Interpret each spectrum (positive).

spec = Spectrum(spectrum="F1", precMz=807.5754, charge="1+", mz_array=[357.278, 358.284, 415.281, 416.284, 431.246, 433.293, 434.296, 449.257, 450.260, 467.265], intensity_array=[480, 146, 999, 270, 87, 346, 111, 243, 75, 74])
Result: The ion is C48H80NaO8+. Class: Steroids and steroid derivatives. tR 5.2 min.
Fragment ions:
  357.278 C24H37O2+
  415.281 C24H40NaO4+

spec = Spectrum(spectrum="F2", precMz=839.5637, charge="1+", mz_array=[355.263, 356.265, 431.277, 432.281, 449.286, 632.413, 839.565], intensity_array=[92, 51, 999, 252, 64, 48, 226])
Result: The ion is C48H80NaO10+. Class: Steroids and steroid derivatives. tR 4.6 min.
Fragment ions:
  355.263 C24H35O2+
  431.277 C24H40NaO5+
  449.286 C24H42NaO6+
  839.565 C48H80NaO10+ precursor

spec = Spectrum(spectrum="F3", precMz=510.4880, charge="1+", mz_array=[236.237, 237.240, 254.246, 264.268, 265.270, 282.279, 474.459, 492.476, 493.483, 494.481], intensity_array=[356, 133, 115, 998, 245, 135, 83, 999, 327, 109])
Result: Cer 32:1;O2, C32H63NO3, [M+H]+; ceramide by its class-specific fragments. tR 9.2 min.
Fragment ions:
  236.237 C16H30N+
  264.268 C18H34N+
  282.279 C18H36NO+
  492.476 C32H62NO2+ (loss of H2O)

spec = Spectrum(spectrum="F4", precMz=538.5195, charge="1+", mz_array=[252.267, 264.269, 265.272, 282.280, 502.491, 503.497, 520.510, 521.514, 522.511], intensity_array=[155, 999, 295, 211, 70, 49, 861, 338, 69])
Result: Cer 18:1;O2/16:0, C34H67NO3, [M+H]+; ceramide by its class-specific fragments. tR 9.7 min.
Fragment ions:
  252.267 C17H34N+
  264.269 C18H34N+
  282.280 C18H36NO+

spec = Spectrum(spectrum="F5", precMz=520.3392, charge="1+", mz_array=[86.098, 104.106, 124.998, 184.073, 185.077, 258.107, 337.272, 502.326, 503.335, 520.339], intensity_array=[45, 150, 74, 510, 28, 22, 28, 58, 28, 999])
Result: Lipid: LPC 18:2 (C26H50NO7P, [M+H]+). Double-bond position and branching are not determined. tR 5.8 min.
Fragment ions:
  104.106 C5H14NO+
  184.073 C5H15NO4P+
  337.272 C21H37O3+
  520.339 C26H51NO7P+ precursor

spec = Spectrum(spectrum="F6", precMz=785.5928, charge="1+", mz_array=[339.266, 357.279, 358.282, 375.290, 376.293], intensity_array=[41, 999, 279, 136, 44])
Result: The ion is C48H81O8+. Class: Steroids and steroid derivatives. tR 5.2 min.
Fragment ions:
  357.279 C24H37O2+
  375.290 C24H39O3+

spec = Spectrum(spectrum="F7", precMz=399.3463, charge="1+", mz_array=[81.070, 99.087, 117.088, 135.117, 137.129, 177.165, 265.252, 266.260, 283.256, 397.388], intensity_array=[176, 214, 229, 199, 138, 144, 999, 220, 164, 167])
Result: The ion is C24H47O4+. tR 8.1 min.
Candidates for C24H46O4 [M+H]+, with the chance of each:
  2,2-bis(hydroxymethyl)butyl (Z)-octadec-9-enoate, CCCCCCCCC=CCCCCCCCC(=O)OCC(CC)(CO)CO 0.19
  butyl 12-acetyloxyoctadecanoate, CCCCCCC(CCCCCCCCCCC(=O)OCCCC)OC(C)=O 0.06
  1-(2-hydroxypropoxy)propan-2-yl (Z)-octadec-9-enoate, CCCCCCCCC=CCCCCCCCC(=O)OC(C)COCC(C)O 0.04
  propan-2-yl 12-propanoyloxyoctadecanoate, CCCCCCC(CCCCCCCCCCC(=O)OC(C)C)OC(=O)CC 0.03
  none of these 0.68
Fragment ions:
  81.070 C6H9+
  135.117 C10H15+
  265.252 C18H33O+

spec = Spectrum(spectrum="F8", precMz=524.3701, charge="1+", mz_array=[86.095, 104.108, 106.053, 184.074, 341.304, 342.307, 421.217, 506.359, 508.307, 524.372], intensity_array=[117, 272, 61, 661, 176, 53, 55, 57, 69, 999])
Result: LPC 18:0, C26H54NO7P, [M+H]+; lysophosphatidylcholine by its class-specific fragments. tR 7.0 min.
Fragment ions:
  184.074 C5H15NO4P+
  341.304 C21H41O3+
  506.359 C26H53NO6P+ (loss of H2O)
  524.372 C26H55NO7P+ precursor

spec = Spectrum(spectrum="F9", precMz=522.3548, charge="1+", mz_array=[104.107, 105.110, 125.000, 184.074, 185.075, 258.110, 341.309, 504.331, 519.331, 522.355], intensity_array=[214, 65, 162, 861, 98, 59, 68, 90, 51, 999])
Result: Level 3: LPC 18:1 | C26H52NO7P | [M+H]+. tR 6.3 min.
Fragment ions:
  104.107 C5H14NO+
  125.000 C2H6O4P+
  184.074 C5H15NO4P+
  258.110 C8H21NO6P+
  522.355 C26H53NO7P+ precursor

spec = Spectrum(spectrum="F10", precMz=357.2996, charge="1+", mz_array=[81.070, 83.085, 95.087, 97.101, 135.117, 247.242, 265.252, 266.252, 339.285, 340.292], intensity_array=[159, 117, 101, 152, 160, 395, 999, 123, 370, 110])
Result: Likely formula C21H40O4 ([M+H]+, ion C21H41O4+). Class: Glycerolipids. tR 7.2 min.
Fragment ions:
  81.070 C6H9+
  83.085 C6H11+
  97.101 C7H13+
  135.117 C10H15+
  247.242 C18H31+
  265.252 C18H33O+ (loss of C3H8O3)

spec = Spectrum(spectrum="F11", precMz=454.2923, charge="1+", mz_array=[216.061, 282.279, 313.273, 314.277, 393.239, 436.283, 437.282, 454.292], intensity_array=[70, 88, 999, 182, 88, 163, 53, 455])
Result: Fragments are those of a lysophosphatidylethanolamine. Mass fits LPE 16:0, C21H44NO7P, as [M+H]+. tR 5.9 min.
Fragment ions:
  282.279 C18H36NO+
  313.273 C19H37O3+
  393.239 C19H38O6P+ (loss of C2H7NO)
  436.283 C21H43NO6P+ (loss of H2O)
  454.292 C21H45NO7P+ precursor

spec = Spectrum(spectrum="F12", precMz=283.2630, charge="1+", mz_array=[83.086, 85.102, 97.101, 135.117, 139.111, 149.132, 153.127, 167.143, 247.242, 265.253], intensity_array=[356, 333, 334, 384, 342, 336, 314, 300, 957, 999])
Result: The ion is C18H35O2+. tR 6.3 min.
Fragment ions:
  83.086 C6H11+
  85.102 C6H13+
  97.101 C7H13+
  135.117 C10H15+
  139.111 C9H15O+
  149.132 C11H17+
  153.127 C10H17O+
  167.143 C11H19O+
  247.242 C18H31+ (loss of 2 H2O)
  265.253 C18H33O+ (loss of H2O)

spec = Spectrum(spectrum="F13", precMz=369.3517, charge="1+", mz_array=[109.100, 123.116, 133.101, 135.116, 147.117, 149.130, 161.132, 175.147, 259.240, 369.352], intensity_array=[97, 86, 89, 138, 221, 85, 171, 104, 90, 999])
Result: The ion is C27H45+. Class: Steroids and steroid derivatives. tR 9.5 min.
Fragment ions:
  109.100 C8H13+
  123.116 C9H15+
  133.101 C10H13+
  135.116 C10H15+
  147.117 C11H15+
  161.132 C12H17+
  175.147 C13H19+
  369.352 C27H45+ precursor

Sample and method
Organism or sample type: Homo sapiens
MS platform: impact
Study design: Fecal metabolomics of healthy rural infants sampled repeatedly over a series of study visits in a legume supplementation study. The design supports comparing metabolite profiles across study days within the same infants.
Time: day 24
Material: feces
Method: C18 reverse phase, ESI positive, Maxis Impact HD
Extract: ethanol-water (9:1)
Clinical group: healthy
Dataset: Malawi Legume Study
Repository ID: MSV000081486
